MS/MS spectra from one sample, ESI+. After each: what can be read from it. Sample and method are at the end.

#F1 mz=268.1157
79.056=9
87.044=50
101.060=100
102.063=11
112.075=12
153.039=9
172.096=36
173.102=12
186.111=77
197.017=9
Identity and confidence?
The ion is C11H19NNaO5+. Another ion of the same compound would help confirm this. RT 3.6 min.
Fragment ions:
- 186.111: C9H16NO3+
- 172.096: C8H14NO3+
- 112.075: C6H10NO+
- 101.060: C5H9O2+
- 87.044: C4H7O2+

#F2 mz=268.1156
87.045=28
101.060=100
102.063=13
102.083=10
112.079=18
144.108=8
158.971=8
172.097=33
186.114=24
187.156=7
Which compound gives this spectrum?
The ion is C11H19NNaO5+. Another ion of the same compound would help confirm this. RT 3.6 min.
Fragment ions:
- 172.097: C8H14NO3+
- 101.060: C5H9O2+

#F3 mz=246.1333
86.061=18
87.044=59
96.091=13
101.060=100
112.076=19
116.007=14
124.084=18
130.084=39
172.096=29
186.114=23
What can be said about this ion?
The ion is C11H20NO5+. RT 3.6 min.
Fragment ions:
- 172.096: C8H14NO3+
- 112.076: C6H10NO+
- 101.060: C5H9O2+
- 87.044: C4H7O2+
- 86.061: C4H8NO+

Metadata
Species: Rattus norvegicus
Acquired on: maXis
Preparation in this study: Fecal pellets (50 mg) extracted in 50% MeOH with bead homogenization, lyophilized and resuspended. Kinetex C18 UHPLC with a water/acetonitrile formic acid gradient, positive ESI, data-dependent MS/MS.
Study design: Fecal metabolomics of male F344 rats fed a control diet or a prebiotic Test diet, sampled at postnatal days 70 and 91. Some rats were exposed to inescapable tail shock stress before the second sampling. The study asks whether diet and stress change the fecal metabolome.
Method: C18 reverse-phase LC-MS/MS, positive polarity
Material: feces
Study: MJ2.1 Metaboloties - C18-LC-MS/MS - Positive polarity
Keywords: MJ2.1 metabolites
